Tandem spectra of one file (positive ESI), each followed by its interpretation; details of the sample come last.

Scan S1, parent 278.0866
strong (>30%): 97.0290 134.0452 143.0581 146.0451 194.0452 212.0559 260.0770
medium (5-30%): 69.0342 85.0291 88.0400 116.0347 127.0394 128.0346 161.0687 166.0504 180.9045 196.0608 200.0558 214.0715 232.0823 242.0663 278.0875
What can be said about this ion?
Ion formula C10H16NO8+; adduct and structure open. (p = 0.98). RT = 86 s

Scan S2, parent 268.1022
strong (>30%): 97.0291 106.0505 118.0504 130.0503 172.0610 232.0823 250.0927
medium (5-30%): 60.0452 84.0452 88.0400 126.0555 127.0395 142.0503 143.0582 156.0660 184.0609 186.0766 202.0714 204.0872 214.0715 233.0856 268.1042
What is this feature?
Peaks explained: 250.0927 C9H16NO7+, 232.0823 C9H14NO6+, 130.0503 C5H8NO3+, 118.0504 C4H8NO3+. Likely formula C9H17NO8 ([M+H]+, ion C9H18NO8+). (p = 1.00). RT = 86 s.
Structure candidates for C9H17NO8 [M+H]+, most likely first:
N-(1-Deoxy-1-fructosyl)serine, O=C(O)C(CO)NCC1(O)OC(CO)C(O)C1O, p=11%
not listed, p=89%

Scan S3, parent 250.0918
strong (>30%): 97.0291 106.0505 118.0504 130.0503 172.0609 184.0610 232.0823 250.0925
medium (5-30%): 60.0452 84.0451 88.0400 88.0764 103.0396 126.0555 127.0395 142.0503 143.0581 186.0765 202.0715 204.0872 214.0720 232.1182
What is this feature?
Fragments: 232.0823 C9H14NO6+, 172.0609 C7H10NO4+, 130.0503 C5H8NO3+, 118.0504 C4H8NO3+, 106.0505 C3H8NO3+, 97.0291 C5H5O2+. Ion formula C9H16NO7+; adduct and structure open. (p = 1.00). RT = 86 s.
Structure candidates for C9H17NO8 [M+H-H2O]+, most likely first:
N-(1-Deoxy-1-fructosyl)serine, O=C(O)C(CO)NCC1(O)OC(CO)C(O)C1O, p=6%
O=C(O)C(CO)NCC(=O)C(O)C(O)C(O)CO, p=5%
O=C(O)C(CO)NCC1(O)OCC(O)C(O)C1O, p=5%
O=CC(NC(CO)C(=O)O)C(O)C(O)C(O)CO (in silico), p=3%
not listed, p=81%

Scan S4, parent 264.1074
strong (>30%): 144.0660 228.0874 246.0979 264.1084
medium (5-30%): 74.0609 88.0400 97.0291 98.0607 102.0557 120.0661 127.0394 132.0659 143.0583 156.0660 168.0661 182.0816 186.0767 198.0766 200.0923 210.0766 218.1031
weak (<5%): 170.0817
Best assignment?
Ion formula C10H18NO7+; adduct and structure open. (p = 1.00). RT = 86 s

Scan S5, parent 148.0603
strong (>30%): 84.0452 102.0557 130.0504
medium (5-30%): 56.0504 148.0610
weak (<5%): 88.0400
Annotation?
The precursor loses CH2O2 (formic acid (or H2O + CO)) to 102.0557. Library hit: glutamic acid; C5H9NO4; [M+H]+; NC(CCC(=O)O)C(=O)O. Isomers are not excluded. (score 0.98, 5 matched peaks). RT = 86 s

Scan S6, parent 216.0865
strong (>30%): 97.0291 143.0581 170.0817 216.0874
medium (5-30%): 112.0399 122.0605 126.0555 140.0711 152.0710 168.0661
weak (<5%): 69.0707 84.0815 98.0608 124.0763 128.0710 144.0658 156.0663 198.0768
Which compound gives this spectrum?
Fragments: 170.0817 C8H12NO3+, 97.0291 C5H5O2+. Ion formula C9H14NO5+; adduct and structure open. (p = 0.98). RT = 86 s

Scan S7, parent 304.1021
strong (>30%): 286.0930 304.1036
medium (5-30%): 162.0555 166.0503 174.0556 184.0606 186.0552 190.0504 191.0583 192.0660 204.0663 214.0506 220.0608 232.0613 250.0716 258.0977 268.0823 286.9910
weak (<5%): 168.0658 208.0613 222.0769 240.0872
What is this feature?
Ion formula C12H18NO8+; adduct and structure open. (p = 1.00). RT = 86 s

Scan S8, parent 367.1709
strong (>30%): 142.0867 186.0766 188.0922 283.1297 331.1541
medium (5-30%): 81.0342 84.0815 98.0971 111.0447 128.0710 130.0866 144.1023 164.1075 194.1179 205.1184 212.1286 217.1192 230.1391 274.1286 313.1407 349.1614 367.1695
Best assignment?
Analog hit: fructosyl-lysine | NC(CCCCNCC(=O)C(O)C(O)C(O)CO)C(=O)O | [M+H]+ | delta +58.0055 | +C2H2O2. So [M+H]+ of C14H26N2O9. The formula is firmer than the structure. RT = 86 s

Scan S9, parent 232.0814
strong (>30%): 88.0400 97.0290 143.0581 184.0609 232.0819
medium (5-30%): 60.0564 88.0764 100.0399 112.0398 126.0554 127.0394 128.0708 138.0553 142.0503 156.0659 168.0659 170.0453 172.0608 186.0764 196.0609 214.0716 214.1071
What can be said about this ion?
Ion formula C9H14NO6+; adduct and structure open. (p = 1.00). RT = 87 s

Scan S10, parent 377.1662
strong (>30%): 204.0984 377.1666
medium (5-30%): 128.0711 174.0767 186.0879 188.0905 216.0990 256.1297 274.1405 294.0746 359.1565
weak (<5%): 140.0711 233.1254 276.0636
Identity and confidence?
Likely formula C14H24N4O8 ([M+H]+, ion C14H25N4O8+). (p = 0.91). RT = 87 s

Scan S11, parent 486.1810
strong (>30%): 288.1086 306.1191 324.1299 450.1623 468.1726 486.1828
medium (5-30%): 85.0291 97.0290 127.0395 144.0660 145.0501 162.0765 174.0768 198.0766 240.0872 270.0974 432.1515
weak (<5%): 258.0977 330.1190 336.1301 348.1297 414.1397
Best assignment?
Ion formula C18H32NO14+; adduct and structure open. (p = 0.99). RT = 87 s

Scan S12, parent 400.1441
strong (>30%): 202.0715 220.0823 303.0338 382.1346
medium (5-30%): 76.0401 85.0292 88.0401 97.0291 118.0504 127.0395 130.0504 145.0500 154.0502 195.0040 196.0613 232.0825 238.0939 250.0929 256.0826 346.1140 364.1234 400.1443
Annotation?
Main product ions: 220.0823 C8H14NO6+, 202.0715 C8H12NO5+. Likely formula C14H25NO12 ([M+H]+, ion C14H26NO12+). (p = 0.98). RT = 87 s

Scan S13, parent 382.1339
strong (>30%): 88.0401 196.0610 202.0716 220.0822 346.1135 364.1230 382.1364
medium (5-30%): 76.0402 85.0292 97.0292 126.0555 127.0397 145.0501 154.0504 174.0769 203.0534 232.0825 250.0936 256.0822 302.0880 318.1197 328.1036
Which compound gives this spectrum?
Fragment formulas: 220.0822 C8H14NO6+, 202.0716 C8H12NO5+, 196.0610 C9H10NO4+, 88.0401 C3H6NO2+. Ion formula C14H24NO11+; adduct and structure open. (p = 1.00). RT = 87 s

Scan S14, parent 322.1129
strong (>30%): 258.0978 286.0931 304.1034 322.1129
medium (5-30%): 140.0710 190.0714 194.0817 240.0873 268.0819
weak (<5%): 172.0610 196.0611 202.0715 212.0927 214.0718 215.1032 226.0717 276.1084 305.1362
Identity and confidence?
Fragment formulas: 304.1034 C12H18NO8+, 286.0931 C12H16NO7+, 258.0978 C11H16NO6+, 140.0710 C7H10NO2+. Ion formula C12H20NO9+; adduct and structure open. (p = 1.00). RT = 87 s

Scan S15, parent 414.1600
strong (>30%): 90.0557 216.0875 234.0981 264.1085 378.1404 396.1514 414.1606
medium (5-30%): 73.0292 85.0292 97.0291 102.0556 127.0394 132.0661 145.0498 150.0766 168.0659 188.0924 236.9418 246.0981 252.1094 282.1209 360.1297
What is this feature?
Assigned ions: 396.1514 C15H26NO11+, 378.1404 C15H24NO10+, 264.1085 C10H18NO7+, 234.0981 C9H16NO6+, 216.0875 C9H14NO5+, 90.0557 C3H8NO2+. Likely formula C15H27NO12 ([M+H]+, ion C15H28NO12+). (p = 0.97). RT = 87 s

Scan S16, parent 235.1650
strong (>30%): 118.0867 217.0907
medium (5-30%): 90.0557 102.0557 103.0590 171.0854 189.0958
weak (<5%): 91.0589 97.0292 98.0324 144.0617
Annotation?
Fragments: 118.0867 C5H12NO2+, 102.0557 C4H8NO2+, 97.0292 C5H5O2+, 90.0557 C3H8NO2+. Ion formula C10H23N2O4+; adduct and structure open. (p = 0.97). RT = 87 s

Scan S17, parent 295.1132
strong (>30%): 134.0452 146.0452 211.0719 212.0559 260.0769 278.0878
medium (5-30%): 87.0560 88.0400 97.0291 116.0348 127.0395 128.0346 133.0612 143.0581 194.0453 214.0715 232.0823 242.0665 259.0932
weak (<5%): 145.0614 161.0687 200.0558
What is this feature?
Likely formula C10H18N2O8 ([M+H]+, ion C10H19N2O8+). Class: Carboxylic acids and derivatives. (p = 0.97). RT = 88 s.
Structure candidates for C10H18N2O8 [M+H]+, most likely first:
Fructose-asparagine, NC(=O)CC(NCC(=O)C(O)C(O)C(O)CO)C(=O)O, p=11%
not listed, p=89%

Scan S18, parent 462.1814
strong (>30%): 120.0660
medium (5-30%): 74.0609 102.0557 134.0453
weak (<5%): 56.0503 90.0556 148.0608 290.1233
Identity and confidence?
Ion formula C16H32NO14+; adduct and structure open. This ion alone may not settle the call. (p = 0.95). RT = 88 s

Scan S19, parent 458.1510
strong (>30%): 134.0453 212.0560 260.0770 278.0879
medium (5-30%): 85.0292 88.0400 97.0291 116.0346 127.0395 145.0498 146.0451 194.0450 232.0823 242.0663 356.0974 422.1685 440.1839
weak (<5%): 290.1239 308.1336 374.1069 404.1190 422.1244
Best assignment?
Main product ions: 278.0879 C10H16NO8+, 260.0770 C10H14NO7+, 134.0453 C4H8NO4+. Likely formula C16H27NO14 ([M+H]+, ion C16H28NO14+). (p = 1.00). RT = 88 s

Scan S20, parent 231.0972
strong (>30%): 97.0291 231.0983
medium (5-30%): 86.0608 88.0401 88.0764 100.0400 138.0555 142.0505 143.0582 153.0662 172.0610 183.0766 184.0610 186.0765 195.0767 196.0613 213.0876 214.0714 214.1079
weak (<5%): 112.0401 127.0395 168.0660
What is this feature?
Fragments: 213.0876 C9H13N2O4+, 97.0291 C5H5O2+. Ion formula C9H15N2O5+; adduct and structure open. (p = 0.99). RT = 89 s

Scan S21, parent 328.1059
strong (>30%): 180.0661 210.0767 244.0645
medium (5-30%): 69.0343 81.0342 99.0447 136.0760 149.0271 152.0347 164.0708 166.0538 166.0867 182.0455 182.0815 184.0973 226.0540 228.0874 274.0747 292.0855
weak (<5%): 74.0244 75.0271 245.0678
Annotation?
Fragment formulas: 292.0855 C11H18NO6S+, 244.0645 C10H14NO4S+, 228.0874 C10H14NO5+, 210.0767 C10H12NO4+, 180.0661 C9H10NO3+, 166.0538 C5H12NO3S+. Likely formula C11H21NO8S ([M+H]+, ion C11H22NO8S+). (p = 0.92). RT = 90 s.
Structure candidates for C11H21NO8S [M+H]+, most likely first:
CS(=O)CCC(NCC(=O)C(O)C(O)C(O)CO)C(=O)O (in silico), p=13%
not listed, p=87%

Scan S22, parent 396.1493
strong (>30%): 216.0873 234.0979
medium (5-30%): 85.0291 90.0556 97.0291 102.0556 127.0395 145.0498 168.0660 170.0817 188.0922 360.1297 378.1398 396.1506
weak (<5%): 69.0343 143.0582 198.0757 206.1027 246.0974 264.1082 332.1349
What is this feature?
Assigned ions: 234.0979 C9H16NO6+, 216.0873 C9H14NO5+, 90.0556 C3H8NO2+. Ion formula C15H26NO11+; adduct and structure open. (p = 1.00). RT = 90 s

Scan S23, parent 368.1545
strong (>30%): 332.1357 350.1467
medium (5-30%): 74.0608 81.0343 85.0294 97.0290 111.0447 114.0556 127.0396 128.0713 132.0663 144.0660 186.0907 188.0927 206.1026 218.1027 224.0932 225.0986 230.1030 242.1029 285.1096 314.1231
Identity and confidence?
Ion formula C14H26NO10+; adduct and structure open. (p = 1.00). RT = 90 s

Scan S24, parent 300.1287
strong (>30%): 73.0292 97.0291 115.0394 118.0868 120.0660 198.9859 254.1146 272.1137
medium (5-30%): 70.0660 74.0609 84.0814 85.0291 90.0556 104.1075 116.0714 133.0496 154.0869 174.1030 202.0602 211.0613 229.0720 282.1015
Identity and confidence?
Ion formula C10H22NO9+; adduct and structure open. This ion alone may not settle the call. (p = 0.91). RT = 90 s

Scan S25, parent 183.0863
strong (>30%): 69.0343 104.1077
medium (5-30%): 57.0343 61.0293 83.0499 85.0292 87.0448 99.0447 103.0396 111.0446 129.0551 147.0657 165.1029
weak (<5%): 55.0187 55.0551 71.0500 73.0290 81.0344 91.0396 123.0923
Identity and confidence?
[M+H]+ of C6H14O6. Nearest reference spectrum Mannitol, OCC(O)C(O)C(O)C(O)CO; the fit is partial, so an isomer is as likely. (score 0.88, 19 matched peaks). RT = 91 s

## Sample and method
Source given for the study: cereal vinegar sediment (food)
Mass spectrometer: Q Exactive HF-X
Method: positive mode, HSS T3, Q Exactive HF-X
Extract: 80% methanol
Material: cereal vinegar sediment
Study: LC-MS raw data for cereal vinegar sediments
